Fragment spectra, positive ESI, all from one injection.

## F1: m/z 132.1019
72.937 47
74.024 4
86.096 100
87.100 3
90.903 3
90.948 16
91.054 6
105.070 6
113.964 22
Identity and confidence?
Ion C6H14NO2+, likely [M+H]+ of C6H13NO2; structure open. Likely class: Carboxylic acids and derivatives. Confidence 0.95. Retention 175 s.
Chance of each structure for C6H13NO2 [M+H]+: Isoleucine, CCC(C)C(N)C(=O)O 50% | Leucine, CC(C)CC(N)C(=O)O 6% | other 44%

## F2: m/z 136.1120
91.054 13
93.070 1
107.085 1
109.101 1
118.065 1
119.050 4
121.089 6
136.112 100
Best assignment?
Assigned ions: 109.101 C8H13+, 107.085 C8H11+, 91.054 C7H7+. Ion formula C9H14N+; adduct and structure open. Confidence 1.00. Retention 182 s.

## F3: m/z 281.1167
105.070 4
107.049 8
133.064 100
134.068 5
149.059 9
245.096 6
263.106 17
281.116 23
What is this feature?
Ion formula C18H17O3+; adduct and structure open. Likely class: Furanoid lignans. Confidence 0.98. Retention 216 s.
Chance of each structure for C18H18O4 [M+H-H2O]+: Enterolactone, O=C1OCC(Cc2cccc(O)c2)C1Cc1cccc(O)c1 30% | other 70%

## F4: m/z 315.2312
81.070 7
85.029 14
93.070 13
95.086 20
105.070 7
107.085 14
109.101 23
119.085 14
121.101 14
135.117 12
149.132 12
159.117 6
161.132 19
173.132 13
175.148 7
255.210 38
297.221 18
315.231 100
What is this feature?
Main product ions: 255.210 C19H27+, 161.132 C12H17+, 109.101 C8H13+, 95.086 C7H11+. Ion formula C21H31O2+; adduct and structure open. Confidence 1.00. Retention 257 s.

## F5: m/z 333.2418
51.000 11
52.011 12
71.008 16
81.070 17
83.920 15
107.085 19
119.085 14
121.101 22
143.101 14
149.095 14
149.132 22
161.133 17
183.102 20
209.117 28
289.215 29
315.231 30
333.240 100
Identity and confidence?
Ion formula C21H33O3+; adduct and structure open. Confidence 0.99. Retention 223 s.
Chance of each structure for C21H32O3 [M+H]+: CC12CCCCC1CCC1C2C(=O)CC2(C)C1CCC21OCCO1 20% | Alfaxalone, CC(=O)C1CCC2C3CCC4CC(O)CCC4(C)C3C(=O)CC12C 7% | oxymetholone, CC12CC(=CO)C(=O)CC1CCC1C2CCC2(C)C1CCC2(C)O 6% | CC12CCC3(C=C1CCC1C2CCC2(C)C(O)CCC12)OCCO3 6% | CC(=O)C1(O)CCC2C3CCC4C=C(O)CCC4(C)C3CCC21C 6% | other 55%

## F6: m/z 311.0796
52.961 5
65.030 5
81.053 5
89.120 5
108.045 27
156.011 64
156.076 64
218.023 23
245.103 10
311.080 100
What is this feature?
Fragment formulas: 156.076 C6H10N3O2+, 156.011 C6H6NO2S+, 108.045 C6H6NO+. Neutral formula C12H14N4O4S ([M+H]+); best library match Sulfadimethoxine, SMILES COc1cc(NS(=O)(=O)c2ccc(N)cc2)nc(OC)n1. Belongs to Benzenoids > Benzene and substituted derivatives. Retention 229 s.

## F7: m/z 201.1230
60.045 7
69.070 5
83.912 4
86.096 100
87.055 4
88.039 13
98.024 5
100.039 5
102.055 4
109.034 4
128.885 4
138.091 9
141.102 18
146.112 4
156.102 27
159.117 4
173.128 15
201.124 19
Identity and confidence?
Ion formula C9H17N2O3+; adduct and structure open. Confidence 0.98. Retention 170 s.
Chance of each structure for C9H16N2O3 [M+H]+: CC(C)CC1N=C(O)C(CO)N=C1O 11% | Cyclo-(Ile-Ser), CCC(C)C1NC(=O)C(CO)NC1=O 4% | other 85%

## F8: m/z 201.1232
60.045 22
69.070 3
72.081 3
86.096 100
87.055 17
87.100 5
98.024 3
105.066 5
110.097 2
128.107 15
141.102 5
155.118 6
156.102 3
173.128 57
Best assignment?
Ion C9H17N2O3+, likely [M+H]+ of C9H16N2O3; structure open. Likely class: Carboxylic acids and derivatives. Confidence 0.87. Retention 159 s.
Chance of each structure for C9H16N2O3 [M+H]+: Cyclo-(Ile-Ser), CCC(C)C1NC(=O)C(CO)NC1=O 22% | CC(C)CC1N=C(O)C(CO)N=C1O 19% | other 59%

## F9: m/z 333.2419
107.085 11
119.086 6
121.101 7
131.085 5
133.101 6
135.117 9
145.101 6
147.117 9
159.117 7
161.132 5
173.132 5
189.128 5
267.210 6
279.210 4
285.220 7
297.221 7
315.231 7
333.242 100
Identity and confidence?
Level 3: C21H32O3 | [M+H]+ | Alfaxalone or isomer | CC(=O)C1CCC2C3CCC4CC(O)CCC4(C)C3C(=O)CC12C. Retention 239 s.

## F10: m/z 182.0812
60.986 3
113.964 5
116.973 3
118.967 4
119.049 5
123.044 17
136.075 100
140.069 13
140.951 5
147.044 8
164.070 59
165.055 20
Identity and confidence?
Fragment formulas: 165.055 C9H9O3+, 164.070 C9H10NO2+, 136.075 C8H10NO+, 123.044 C7H7O2+. Ion C9H12NO3+, likely [M+H]+ of C9H11NO3; structure open. Confidence 0.86. Retention 189 s.
Chance of each structure for C9H11NO3 [M+H]+: Tyrosine, NC(Cc1ccc(O)cc1)C(=O)O 13% | other 87%

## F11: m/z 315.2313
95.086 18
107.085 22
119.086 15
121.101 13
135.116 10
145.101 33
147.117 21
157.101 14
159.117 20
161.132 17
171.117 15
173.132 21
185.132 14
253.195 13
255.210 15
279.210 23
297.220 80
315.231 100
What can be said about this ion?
Ion formula C21H31O2+; adduct and structure open. Confidence 1.00. Retention 242 s.

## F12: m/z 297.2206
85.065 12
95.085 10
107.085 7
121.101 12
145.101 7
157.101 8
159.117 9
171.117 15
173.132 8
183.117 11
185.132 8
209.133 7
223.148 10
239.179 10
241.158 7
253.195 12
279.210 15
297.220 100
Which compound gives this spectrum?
Peaks explained: 279.210 C21H27+, 171.117 C13H15+, 85.065 C5H9O+. Ion formula C21H29O+; adduct and structure open. Likely class: Steroids and steroid derivatives. Confidence 0.96. Retention 287 s.

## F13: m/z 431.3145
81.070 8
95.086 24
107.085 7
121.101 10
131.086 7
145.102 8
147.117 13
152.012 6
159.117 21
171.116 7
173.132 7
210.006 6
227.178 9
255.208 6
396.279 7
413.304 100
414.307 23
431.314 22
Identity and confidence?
Fragment formulas: 413.304 C27H41O3+, 159.117 C12H15+, 147.117 C11H15+, 95.086 C7H11+. Ion formula C27H43O4+; adduct and structure open. Likely class: Steroids and steroid derivatives. Confidence 1.00. Retention 301 s.

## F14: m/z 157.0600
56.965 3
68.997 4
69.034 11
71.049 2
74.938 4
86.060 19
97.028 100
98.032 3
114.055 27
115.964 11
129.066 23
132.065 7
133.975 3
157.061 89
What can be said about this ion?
Ion formula C6H9N2O3+; adduct and structure open. Likely class: Diazines. Possibly formed in the source. Confidence 1.00. Retention 271 s.

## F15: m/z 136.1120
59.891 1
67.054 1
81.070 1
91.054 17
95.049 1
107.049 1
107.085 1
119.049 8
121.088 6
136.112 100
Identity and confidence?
Assigned ions: 107.085 C8H11+, 91.054 C7H7+, 81.070 C6H9+, 67.054 C5H7+. Ion formula C9H14N+; adduct and structure open. Confidence 1.00. Retention 154 s.

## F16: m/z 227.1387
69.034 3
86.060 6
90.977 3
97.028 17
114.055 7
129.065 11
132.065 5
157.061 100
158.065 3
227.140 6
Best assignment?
Ion C11H19N2O3+, likely [M+H]+ of C11H18N2O3; structure open. Likely class: Azolidines. Confidence 0.99. Retention 283 s.
Chance of each structure for C11H18N2O3 [M+H]+: pentobarbital, CCCC(C)C1(CC)C(=O)NC(=O)NC1=O 30% | 5-ethyl-5-pentan-3-yl-1,3-diazinane-2,4,6-trione, CCC(CC)C1(CC)C(=O)NC(=O)NC1=O 7% | Amobarbital, CCC1(CCC(C)C)C(=O)N=C(O)NC1=O 4% | 5-ethyl-5-(2-methylbutan-2-yl)-1,3-diazinane-2,4,6-trione, CCC(C)(C)C1(CC)C(=O)NC(=O)NC1=O 3% | other 56%

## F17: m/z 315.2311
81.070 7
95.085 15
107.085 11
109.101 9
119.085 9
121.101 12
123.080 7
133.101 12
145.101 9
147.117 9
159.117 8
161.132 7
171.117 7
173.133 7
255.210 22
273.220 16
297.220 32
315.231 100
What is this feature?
Assigned ions: 297.220 C21H29O+, 273.220 C19H29O+, 255.210 C19H27+, 95.085 C7H11+. Ion formula C21H31O2+; adduct and structure open. Likely class: Steroids and steroid derivatives. Confidence 1.00. Retention 287 s.

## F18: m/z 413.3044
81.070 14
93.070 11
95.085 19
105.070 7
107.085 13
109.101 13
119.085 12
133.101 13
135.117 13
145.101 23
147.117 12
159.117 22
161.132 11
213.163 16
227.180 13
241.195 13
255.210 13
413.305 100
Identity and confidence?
Ion formula C27H41O3+; adduct and structure open. Likely class: Steroids and steroid derivatives. Confidence 1.00. Retention 301 s.

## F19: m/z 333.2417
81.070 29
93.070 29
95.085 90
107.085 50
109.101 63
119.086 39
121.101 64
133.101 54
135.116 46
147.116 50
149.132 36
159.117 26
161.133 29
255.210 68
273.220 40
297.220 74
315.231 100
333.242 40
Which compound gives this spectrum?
Fragments: 315.231 C21H31O2+, 95.085 C7H11+. Ion C21H33O3+, likely [M+H]+ of C21H32O3; structure open. Confidence 0.86. Retention 287 s.
Chance of each structure for C21H32O3 [M+H]+: Alfaxalone, CC(=O)C1CCC2C3CCC4CC(O)CCC4(C)C3C(=O)CC12C 24% | CC(=O)C1CCC2C3CCC4CCC(O)CC4(C)C3C(=O)CC12C 6% | CC(=O)C1CCC2C3CCC4CCCC(O)C4(C)C3C(=O)CC12C 5% | CC(=O)C1CCC2C3CCC4CC(O)C(=O)CC4(C)C3CCC12C 5% | CC(=O)C1CCC2(C)C(CCC3C4CCC(=O)OC4(C)CCC32)C1 (in silico) 3% | other 57%

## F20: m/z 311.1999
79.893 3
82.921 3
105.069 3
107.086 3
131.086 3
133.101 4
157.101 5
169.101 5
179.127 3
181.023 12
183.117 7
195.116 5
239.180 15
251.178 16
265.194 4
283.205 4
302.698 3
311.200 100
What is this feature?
Ion formula C21H27O2+; adduct and structure open. Confidence 0.99. Retention 179 s.
Chance of each structure for C21H30O4 [M+H-2H2O]+: 3beta-Acetoxy-19-hydroxyandrost-5-en-17-one, CC(=O)OC1CCC2(CO)C(=CCC3C4CCC(=O)C4(C)CCC32)C1 11% | other 89%

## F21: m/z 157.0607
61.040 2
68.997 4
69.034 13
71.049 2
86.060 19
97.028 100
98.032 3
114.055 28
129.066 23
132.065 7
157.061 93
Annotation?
Fragments: 129.066 C5H9N2O2+, 114.055 C5H8NO2+, 97.028 C5H5O2+, 86.060 C4H8NO+. Ion formula C6H9N2O3+; adduct and structure open. Likely class: Diazines. Possibly formed in the source. Confidence 1.00. Retention 248 s.

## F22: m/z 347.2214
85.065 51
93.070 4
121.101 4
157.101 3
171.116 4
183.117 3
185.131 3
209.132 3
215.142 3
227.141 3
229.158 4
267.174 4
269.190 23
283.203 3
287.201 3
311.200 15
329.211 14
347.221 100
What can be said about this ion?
Ion C21H31O4+, likely [M+H]+ of C21H30O4; structure open. Likely class: Steroids and steroid derivatives. Confidence 0.95. Retention 263 s.
Chance of each structure for C21H30O4 [M+H]+: CC(=O)C1CCC2C3=CC(=O)C4CC(O)CCC4(C)C3C(O)CC12C 11% | CC(=O)C1CCC2C3=CC(=O)C4CC(O)C(O)CC4(C)C3CCC12C 6% | CC(=O)C1CCC2C3C(=O)C=C4CC(O)CCC4(C)C3C(O)CC12C 5% | CC(=O)C1CCC2C3CC(O)C4=CC(=O)CC(O)C4(C)C3CCC12C 4% | other 74%

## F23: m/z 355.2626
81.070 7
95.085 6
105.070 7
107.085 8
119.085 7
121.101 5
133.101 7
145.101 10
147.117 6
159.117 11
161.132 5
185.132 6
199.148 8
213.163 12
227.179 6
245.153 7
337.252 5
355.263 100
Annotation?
Ion formula C24H35O2+; adduct and structure open. Confidence 1.00. Retention 297 s.

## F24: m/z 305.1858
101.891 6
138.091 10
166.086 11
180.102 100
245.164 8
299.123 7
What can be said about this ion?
Ion formula C17H25N2O3+; adduct and structure open. Confidence 0.98. Retention 209 s.

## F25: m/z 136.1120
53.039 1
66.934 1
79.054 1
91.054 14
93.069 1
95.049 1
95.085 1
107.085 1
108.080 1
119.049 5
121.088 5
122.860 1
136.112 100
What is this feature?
Ion formula C9H14N+; adduct and structure open. Confidence 1.00. Retention 171 s.

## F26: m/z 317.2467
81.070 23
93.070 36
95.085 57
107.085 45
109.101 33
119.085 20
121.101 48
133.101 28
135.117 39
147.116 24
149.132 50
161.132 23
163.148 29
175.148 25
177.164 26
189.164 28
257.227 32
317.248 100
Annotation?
Level 3: related to the [M+H-H2O]+ ion of Lithocholic acid, CC(CCC(=O)O)C1CCC2C3CCC4CC(O)CCC4(C)C3CCC12C, with -C3H6 (-42.0470 Da). Ion formula C21H33O2+. Treat the relationship as a lead only. Retention 272 s.

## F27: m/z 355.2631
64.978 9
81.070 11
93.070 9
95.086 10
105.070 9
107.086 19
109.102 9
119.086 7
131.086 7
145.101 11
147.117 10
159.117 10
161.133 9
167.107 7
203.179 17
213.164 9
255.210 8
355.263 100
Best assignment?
Peaks explained: 203.179 C15H23+, 107.086 C8H11+. Ion formula C24H35O2+; adduct and structure open. Likely class: Steroids and steroid derivatives. Confidence 1.00. Retention 244 s.
Chance of each structure for C24H38O4 [M+H-2H2O]+: CC(CCC(=O)O)C1C=CC2C3C(O)CC4CC(O)CCC4(C)C3CCC12C (in silico) 10% | other 90%

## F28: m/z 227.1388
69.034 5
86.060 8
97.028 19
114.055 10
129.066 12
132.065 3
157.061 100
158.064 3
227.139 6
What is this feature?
Ion C11H19N2O3+, likely [M+H]+ of C11H18N2O3; structure open. Likely class: Azolidines. Confidence 0.98. Retention 240 s.
Chance of each structure for C11H18N2O3 [M+H]+: pentobarbital, CCCC(C)C1(CC)C(=O)NC(=O)NC1=O 30% | 5-ethyl-5-pentan-3-yl-1,3-diazinane-2,4,6-trione, CCC(CC)C1(CC)C(=O)NC(=O)NC1=O 6% | Amobarbital, CCC1(CCC(C)C)C(=O)N=C(O)NC1=O 6% | 5-ethyl-1-pentan-2-yl-1,3-diazinane-2,4,6-trione, CCCC(C)N1C(=O)NC(=O)C(CC)C1=O 5% | other 53%

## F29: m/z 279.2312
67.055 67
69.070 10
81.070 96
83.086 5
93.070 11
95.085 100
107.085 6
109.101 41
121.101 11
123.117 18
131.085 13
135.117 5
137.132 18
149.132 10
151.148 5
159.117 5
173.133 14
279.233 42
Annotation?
Ion formula C18H31O2+; adduct and structure open. Likely class: Fatty Acyls. Confidence 1.00. Retention 289 s.

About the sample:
Sample origin: Rattus
Instrument: Q Exactive
Preparation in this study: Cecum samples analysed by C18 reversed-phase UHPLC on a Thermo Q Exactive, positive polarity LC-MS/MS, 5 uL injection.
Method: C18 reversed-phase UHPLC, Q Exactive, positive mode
Material: cecum
Dataset: SEED - Rat Cecum
Accession: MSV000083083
